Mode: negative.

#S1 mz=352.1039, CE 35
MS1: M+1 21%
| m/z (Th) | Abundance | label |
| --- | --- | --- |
| 55.9893 | 29 |  |
| 59.0135 | 64 | C2H3O2- |
| 75.0084 | 40 | C2H3O3- |
| 85.0292 | 78 | C4H5O2- |
| 87.0085 | 55 | C3H3O3- |
| 95.0135 | 46 | C5H3O2- |
| 99.0084 | 44 | C4H3O3- |
| 102.9485 | 46 |  |
| 113.0241 | 100 | C5H5O3- |
| 137.9991 | 41 |  |
| 138.9232 | 25 |  |
| 146.0608 | 45 | C9H8NO- |
| 160.0067 | 28 |  |
| 176.0718 | 71 | C10H10NO2- (C6H8O6 lost) |
| 244.2959 | 30 |  |
| 352.1037 | 74 | precursor |
Call: Likely formula C16H19NO8 ([M-H]-, ion C16H18NO8-). tR 5.0 min.
Ranked candidates for C16H19NO8 [M-H]-: 0.10 O=C(O)C1OC(Oc2ccc3[nH]cc(CCO)c3c2)C(O)C(O)C1O; 0.90 none of these

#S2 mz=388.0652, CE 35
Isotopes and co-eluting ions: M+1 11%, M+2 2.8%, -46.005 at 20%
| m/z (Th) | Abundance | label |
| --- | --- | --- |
| 78.9588 | 40 | O3P- |
| 87.0085 | 5 | C3H3O3- |
| 96.9693 | 100 | H2O4P- |
| 98.0609 | 6 | C5H8NO- |
| 138.9798 | 6 | C2H4O5P- |
| 170.0461 | 5 | C7H8NO4- |
| 199.0018 | 8 | C4H8O7P- (C7H11NO5 lost) |
| 274.8516 | 4 |  |
| 351.9640 | 5 |  |
Call: The ion is C11H19NO12P-. tR 5.7 min.

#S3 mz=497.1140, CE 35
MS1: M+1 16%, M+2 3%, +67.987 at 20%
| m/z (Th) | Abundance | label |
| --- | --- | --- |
| 78.9588 | 3 |  |
| 92.0251 | 4 | C4H2N3- |
| 135.0308 | 100 | C5H3N4O- |
| 157.0128 | 12 |  |
| 289.0555 | 6 |  |
| 429.1259 | 10 | C16H21N4O10- (CHNaO2 lost) |
| 451.1082 | 13 | C16H20N4NaO10- (CH2O2 lost) |
Call: The ion is C17H22N4NaO12-. This ion alone may not settle the call. tR 4.1 min.

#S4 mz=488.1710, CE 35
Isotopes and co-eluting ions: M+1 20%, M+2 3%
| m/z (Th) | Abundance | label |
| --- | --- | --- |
| 58.0296 | 12 | C2H4NO- |
| 74.0245 | 35 | C2H4NO2- |
| 86.0245 | 10 | C3H4NO2- |
| 99.0530 | 6 |  |
| 99.0561 | 26 | C4H7N2O- |
| 101.0717 | 5 | C4H9N2O- |
| 125.0605 | 6 | C7H9O2- |
| 127.0510 | 6 | C5H7N2O2- |
| 128.0350 | 73 | C5H6NO3- |
| 135.0558 | 7 | C7H7N2O- |
| 143.0459 | 100 | C5H7N2O3- |
| 146.0458 | 7 | C5H8NO4- |
| 158.0304 | 5 | C2H8NO7- |
| 160.0073 | 9 | C5H6NO3S- |
| 163.0768 | 6 | C10H11O2- |
| 177.0334 | 8 |  |
| 179.0458 | 28 | C8H7N2O3- |
| 192.0774 | 7 | C9H10N3O2- |
| 210.0881 | 30 | C9H12N3O3- |
| 254.0781 | 30 | C10H12N3O5- |
| 272.0885 | 55 | C10H14N3O6- |
| 286.7729 | 5 |  |
| 288.0659 | 9 | C10H14N3O5S- |
| 306.0760 | 26 |  |
| 347.6534 | 6 |  |
| 350.8432 | 5 |  |
| 470.1594 | 6 | C20H28N3O8S- (H2O lost) |
| 488.1708 | 59 | precursor |
Call: Likely formula C20H31N3O9S ([M-H]-, ion C20H30N3O9S-). Class: Carboxylic acids and derivatives. tR 6.9 min.

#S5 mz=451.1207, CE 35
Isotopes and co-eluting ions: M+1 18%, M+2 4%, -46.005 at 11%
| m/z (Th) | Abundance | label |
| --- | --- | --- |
| 111.0197 | 100 | C4H3N2O2- |
| 152.0351 | 2 |  |
| 405.1145 | 8 | C15H21N2O11- (CH2O2 lost) |
Call: The ion is C16H23N2O13-. Class: Pyrimidine nucleosides. tR 3.9 min.

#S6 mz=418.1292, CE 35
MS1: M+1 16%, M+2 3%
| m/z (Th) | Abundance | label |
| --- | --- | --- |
| 74.0244 | 41 | C2H4NO2- |
| 85.0334 | 20 |  |
| 87.0085 | 51 | C3H3O3- |
| 99.0560 | 32 | C4H7N2O- |
| 115.9398 | 21 |  |
| 128.0351 | 73 | C5H6NO3- |
| 143.0457 | 100 | C5H7N2O3- |
| 160.0070 | 27 | C5H6NO3S- |
| 254.0779 | 30 | C10H12N3O5- (C6H12O3S lost) |
| 272.0883 | 33 | C10H14N3O6- (C6H10O2S lost) |
| 295.0573 | 18 | C12H11N2O7- (C4H13NOS lost) |
| 306.0762 | 87 | C10H16N3O6S- (C6H8O2 lost) |
| 312.0063 | 19 |  |
Call: Likely formula C16H25N3O8S ([M-H]-, ion C16H24N3O8S-). tR 4.9 min.

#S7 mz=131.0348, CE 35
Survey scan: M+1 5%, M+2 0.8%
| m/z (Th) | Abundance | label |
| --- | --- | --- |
| 69.0343 | 12 | C4H5O- (CH2O3 lost) |
| 87.0448 | 100 | C4H7O2- (CO2 lost) |
| 99.9253 | 2 |  |
| 100.9333 | 21 |  |
| 113.0240 | 6 | C5H5O3- (H2O lost) |
| 131.0346 | 16 | precursor |
Call: The ion is C5H7O4-. tR 4.0 min.

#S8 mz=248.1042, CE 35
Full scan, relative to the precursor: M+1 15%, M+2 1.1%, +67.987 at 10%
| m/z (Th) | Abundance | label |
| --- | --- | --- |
| 59.0136 | 3 |  |
| 112.9854 | 21 |  |
| 115.0400 | 3 |  |
| 116.0432 | 3 |  |
| 118.0407 | 100 | C6H4N3- (C6H10O3 lost) |
Call: Likely formula C12H15N3O3 ([M-H]-, ion C12H14N3O3-). tR 7.5 min.

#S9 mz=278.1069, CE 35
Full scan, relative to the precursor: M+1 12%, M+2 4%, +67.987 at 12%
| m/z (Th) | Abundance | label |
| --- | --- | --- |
| 99.0271 | 4 | C5H7S- (C6H13NO5 lost) |
| 143.0707 | 4 |  |
| 147.0482 | 10 | C6H11O2S- (C5H9NO3 lost) |
| 191.0745 | 100 | C8H15O3S- (C3H5NO2 lost) |
| 278.1061 | 5 | precursor |
Call: The ion is C11H20NO5S-. tR 4.8 min.

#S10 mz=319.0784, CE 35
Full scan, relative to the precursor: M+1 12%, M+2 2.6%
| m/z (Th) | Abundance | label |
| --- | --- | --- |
| 75.0085 | 100 | C2H3O3- |
| 110.0246 | 3 |  |
| 243.0622 | 5 | C9H11N2O6- (C2H4O3 lost) |
Call: Best ion formula, uncertain: C11H15N2O9-. tR 2.5 min.

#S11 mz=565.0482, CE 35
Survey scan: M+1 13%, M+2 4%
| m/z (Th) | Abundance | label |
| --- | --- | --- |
| 76.0055 | 5 |  |
| 78.9587 | 100 | O3P- |
| 91.0396 | 5 | C3H7O3- |
| 96.9693 | 38 | H2O4P- |
| 149.9611 | 5 |  |
| 149.9705 | 7 |  |
| 149.9779 | 12 |  |
| 149.9861 | 13 |  |
| 149.9946 | 8 |  |
| 150.0034 | 5 | C3H4NO6- |
| 158.9251 | 14 |  |
| 211.0006 | 7 | C5H8O7P- |
| 241.0117 | 12 | C6H10O8P- |
| 252.1222 | 5 |  |
| 272.9583 | 7 |  |
| 320.9777 | 8 | C6H11O11P2- |
| 323.0281 | 64 | C9H12N2O9P- |
| 352.9395 | 5 |  |
| 381.7752 | 4 |  |
| 419.3483 | 6 |  |
| 550.9775 | 5 |  |
| 565.0482 | 11 | precursor |
Call: Likely formula C15H24N2O17P2 ([M-H]-, ion C15H23N2O17P2-). tR 6.1 min.
Ranked candidates for C15H24N2O17P2 [M-H]-: 0.30 Uridine diphosphate glucose, O=c1nc(O)ccn1C1OC(COP(=O)(O)OP(=O)(O)OC2OC(CO)C(O)C(O)C2O)C(O)C1O; 0.11 O=c1ccn(C2OC(COP(=O)(O)OP(=O)(O)OC3OC(C(O)CO)C(O)C3O)C(O)C2O)c(=O)[nH]1; 0.10 O=CC(O)C(O)C(O)C(CO)OP(=O)(OCC1OC(n2ccc(=O)[nH]c2=O)C(O)C1O)OP(=O)(O)O; 0.06 O=c1ccn(C2OC(COP(=O)(O)OP(=O)(O)OCC3(O)OC(CO)C(O)C3O)C(O)C2O)c(=O)[nH]1; 0.04 O=c1ccn(C2OC(COP(=O)(O)OP(=O)(O)OC3C(O)C(O)C(O)C(O)C3O)C(O)C2O)c(=O)[nH]1; 0.39 none of these

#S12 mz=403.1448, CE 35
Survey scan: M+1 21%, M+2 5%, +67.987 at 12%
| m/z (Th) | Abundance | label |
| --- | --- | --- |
| 57.9753 | 14 | CNS- |
| 61.9881 | 95 |  |
| 84.0151 | 7 |  |
| 98.0068 | 13 | C4H4NS- |
| 124.0096 | 59 | C5H4N2S-• |
| 125.0176 | 100 | C5H5N2S- |
| 140.0047 | 14 | C5H4N2OS-• |
| 141.0126 | 16 | C5H5N2OS- |
| 143.1522 | 7 |  |
| 167.9995 | 10 | C6H4N2O2S-• |
| 186.0102 | 15 | C6H6N2O3S-• |
| 187.0185 | 10 |  |
| 226.0069 | 8 |  |
| 243.8801 | 8 |  |
| 300.0808 | 15 | C15H14N3O2S- (C4H9NO2 lost) |
| 344.0712 | 11 | C16H14N3O4S- (C3H9N lost) |
| 397.2269 | 8 |  |
Call: Best ion formula, uncertain: C19H23N4O4S-. tR 4.9 min.

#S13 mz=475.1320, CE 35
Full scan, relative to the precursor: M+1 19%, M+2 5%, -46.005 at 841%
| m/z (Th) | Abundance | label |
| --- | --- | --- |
| 92.0251 | 4 | C4H2N3- |
| 135.0309 | 100 | C5H3N4O- |
| 429.1259 | 13 | C16H21N4O10- (CH2O2 lost) |
Call: The ion is C17H23N4O12-. Class: Purine nucleosides. tR 4.2 min.

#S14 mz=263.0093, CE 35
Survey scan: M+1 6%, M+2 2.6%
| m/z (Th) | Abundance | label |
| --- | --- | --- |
| 57.0654 | 6 |  |
| 62.9638 | 79 |  |
| 80.9744 | 76 | H2O3P- (C5H11O5P lost) |
| 81.0343 | 14 | C5H5O- (H8O7P2 lost) |
| 83.0499 | 100 | C5H7O- (H6O7P2 lost) |
| 101.0606 | 14 | C5H9O2- (H4O6P2 lost) |
| 104.9288 | 13 |  |
| 145.0503 | 23 |  |
| 199.0374 | 89 |  |
| 204.1025 | 7 |  |
| 225.8337 | 7 |  |
| 244.9975 | 9 | C5H11O7P2- (H2O lost) |
| 263.0100 | 8 | precursor |
Call: Likely formula C5H14O8P2 ([M-H]-, ion C5H13O8P2-). tR 5.6 min.
Ranked candidates for C5H14O8P2 [M-H]-: 0.45 OCC(CO)(COP(O)O)COP(O)O; 0.55 none of these

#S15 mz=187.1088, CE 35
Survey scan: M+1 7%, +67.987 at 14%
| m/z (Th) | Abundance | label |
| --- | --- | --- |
| 51.0156 | 18 |  |
| 57.9754 | 35 |  |
| 73.0405 | 47 | C2H5N2O- (C6H10O2 lost) |
| 73.9448 | 18 |  |
| 125.0605 | 24 | C7H9O2- (CH6N2O lost) |
| 130.0872 | 100 | C6H12NO2- (C2H3NO lost) |
| 143.1188 | 67 | C7H15N2O- (CO2 lost) |
| 163.1238 | 24 |  |
| 187.1087 | 47 | precursor |
Call: Likely formula C8H16N2O3 ([M-H]-, ion C8H15N2O3-). Class: Carboxylic acids and derivatives. tR 4.8 min.
Ranked candidates for C8H16N2O3 [M-H]-: 0.38 Gly-Leu, CC(C)CC(NC(=O)CN)C(=O)O; 0.06 Gly-Ile, CCC(C)C(NC(=O)CN)C(=O)O; 0.56 none of these

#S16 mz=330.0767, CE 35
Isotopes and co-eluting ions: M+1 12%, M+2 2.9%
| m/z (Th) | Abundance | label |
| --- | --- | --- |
| 53.9087 | 5 |  |
| 59.0906 | 7 |  |
| 70.0295 | 10 | C3H4NO- |
| 70.9712 | 5 |  |
| 74.0244 | 100 | C2H4NO2- |
| 96.0452 | 22 | C5H6NO- |
| 97.0403 | 6 | C4H5N2O- |
| 99.0561 | 31 | C4H7N2O- |
| 100.0037 | 22 | C3H2NO3- |
| 108.0452 | 24 | C6H6NO- |
| 111.0559 | 9 | C5H7N2O- |
| 113.0353 | 5 | C4H5N2O2- |
| 114.0555 | 5 | C5H8NO2- |
| 116.0174 | 13 | C4H6NOS- |
| 126.0433 | 11 | C5H6N2O2-• |
| 143.0459 | 15 | C5H7N2O3- (C7H9NO3S lost) |
| 155.0459 | 7 | C6H7N2O3- (C6H9NO3S lost) |
| 160.0071 | 15 | C5H6NO3S- (C7H10N2O3 lost) |
| 165.0667 | 19 | C8H9N2O2- (C4H7NO4S lost) |
| 167.0829 | 6 | C8H11N2O2- (C4H5NO4S lost) |
| 196.1091 | 36 | C9H14N3O2- (C3H2O4S lost) |
| 209.0566 | 6 | C9H9N2O4- (C3H7NO2S lost) |
| 240.0988 | 90 | C10H14N3O4- (C2H2O2S lost) |
| 252.0993 | 20 | C11H14N3O4- (CH2O2S lost) |
| 284.0884 | 8 | C11H14N3O6- (CH2S lost) |
| 286.0862 | 12 | C11H16N3O4S- (CO2 lost) |
| 330.0755 | 10 | precursor |
Call: Likely formula C12H17N3O6S ([M-H]-, ion C12H16N3O6S-). tR 5.0 min.

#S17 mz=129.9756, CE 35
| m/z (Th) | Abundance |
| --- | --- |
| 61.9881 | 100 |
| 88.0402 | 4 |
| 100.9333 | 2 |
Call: No confident match or formula. tR 6.8 min.

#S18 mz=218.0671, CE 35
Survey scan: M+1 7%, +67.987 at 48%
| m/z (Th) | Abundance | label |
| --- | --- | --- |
| 62.0276 | 31 |  |
| 67.9571 | 31 |  |
| 89.0242 | 100 | C3H5O3- (C5H7NO3 lost) |
| 115.9591 | 28 |  |
| 126.0561 | 32 | C6H8NO2- (C2H4O4 lost) |
| 126.1561 | 31 |  |
| 127.8701 | 30 |  |
| 128.0350 | 99 | C5H6NO3- (C3H6O3 lost) |
| 131.9853 | 31 |  |
| 141.8337 | 29 |  |
| 146.0457 | 33 | C5H8NO4- (C3H4O2 lost) |
Call: The ion is C8H12NO6-. tR 3.3 min.
Ranked candidates for C8H13NO6 [M-H]-: 0.14 N-lactoylglutamic acid, CC(O)C(=O)NC(CCC(=O)O)C(=O)O; 0.06 4-amino-5-(2-hydroxyprop-1-enylperoxy)-5-oxopentanoic acid, CC(O)=COOC(=O)C(N)CCC(=O)O; 0.80 none of these

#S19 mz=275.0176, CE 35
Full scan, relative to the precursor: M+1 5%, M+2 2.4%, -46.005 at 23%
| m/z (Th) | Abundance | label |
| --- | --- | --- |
| 71.0136 | 11 | C3H3O2- |
| 75.0084 | 6 | C2H3O3- |
| 78.9587 | 94 | O3P- (C6H12O7 lost) |
| 85.0295 | 4 |  |
| 96.9693 | 100 | H2O4P- (C6H10O6 lost) |
| 99.0086 | 10 | C4H3O3- (C2H9O7P lost) |
| 101.9406 | 4 |  |
| 125.8729 | 4 |  |
| 127.8693 | 3 |  |
| 129.0190 | 6 | C5H5O4- (CH7O6P lost) |
| 145.9300 | 4 |  |
| 149.9679 | 3 |  |
| 149.9776 | 5 |  |
| 149.9857 | 7 |  |
| 149.9948 | 4 |  |
| 150.0040 | 3 |  |
| 150.0143 | 4 |  |
| 160.8419 | 11 |  |
| 177.0401 | 8 | C6H9O6- (H3PO4 lost) |
| 184.8765 | 4 |  |
| 185.8842 | 13 |  |
| 206.9467 | 3 |  |
| 211.8653 | 4 |  |
| 229.8737 | 3 |  |
| 252.1532 | 3 |  |
| 259.8285 | 4 |  |
| 275.0177 | 9 | precursor |
Call: The ion is C6H12O10P-. Class: Organooxygen compounds. tR 2.0 min.

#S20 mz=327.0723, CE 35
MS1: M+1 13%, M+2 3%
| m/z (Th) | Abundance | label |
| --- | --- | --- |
| 50.0575 | 17 |  |
| 57.0344 | 17 | C3H5O- |
| 59.0136 | 58 | C2H3O2- |
| 61.9881 | 27 |  |
| 71.0136 | 35 | C3H3O2- |
| 72.9906 | 20 |  |
| 75.0084 | 38 | C2H3O3- |
| 85.0292 | 82 | C4H5O2- |
| 92.0265 | 42 | C6H4O-• |
| 95.0135 | 21 | C5H3O2- |
| 99.0085 | 28 | C4H3O3- |
| 107.0067 | 16 |  |
| 113.0241 | 100 | C5H5O3- |
| 115.0244 | 19 |  |
| 139.1263 | 16 |  |
| 149.1068 | 20 |  |
| 151.0399 | 76 | C8H7O3- (C6H8O6 lost) |
| 174.9556 | 28 |  |
| 178.0993 | 18 | C11H14O2-• |
| 191.9462 | 27 |  |
| 250.1242 | 19 |  |
| 261.7559 | 17 |  |
| 281.8553 | 18 |  |
| 316.0547 | 18 |  |
Call: The ion is C14H15O9-. tR 6.6 min.

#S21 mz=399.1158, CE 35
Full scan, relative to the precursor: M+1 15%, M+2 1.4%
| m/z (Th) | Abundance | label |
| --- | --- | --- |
| 69.0342 | 4 | C4H5O- |
| 87.0449 | 44 | C4H7O2- |
| 100.9333 | 21 |  |
| 113.0241 | 6 | C5H5O3- |
| 116.9282 | 3 |  |
| 130.9439 | 7 |  |
| 131.0347 | 100 | C5H7O4- |
| 135.0309 | 23 | C5H3N4O- |
| 267.0734 | 18 | C10H11N4O5- (C5H8O4 lost) |
Call: C15H19N4O9- fits the precursor and fragments; [M-H]- of C15H20N4O9. Structure not assigned. tR 4.0 min.

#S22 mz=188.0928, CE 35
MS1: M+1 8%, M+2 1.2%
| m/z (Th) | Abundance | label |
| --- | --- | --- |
| 116.0714 | 50 | C5H10NO2- (C3H4O2 lost) |
| 144.1028 | 35 | C7H14NO2- (CO2 lost) |
| 161.0630 | 12 |  |
| 188.0927 | 100 | precursor |
Call: Likely formula C8H15NO4 ([M-H]-, ion C8H14NO4-). tR 6.7 min.
Ranked candidates for C8H15NO4 [M-H]-: 0.08 Carboxyethylvaline, CC(C)C(NCCC(=O)O)C(=O)O; 0.03 N-Lactoyl-valine (N-Lac-Val), CC(O)C(=O)NC(C(=O)O)C(C)C; 0.89 none of these

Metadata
Source: Homo sapiens
MS platform: Thermo Fusion Tribrid Orbitrap
This injection: clinical group: non-IBD control; treatment: none (non-IBD control); material: colon biopsy; chromatography: Reversed phase; ACQUITY UPLC CSH C18 (100 x 1 mm, 1.7 um); factor: Control; sample source: Biopsy
Dataset: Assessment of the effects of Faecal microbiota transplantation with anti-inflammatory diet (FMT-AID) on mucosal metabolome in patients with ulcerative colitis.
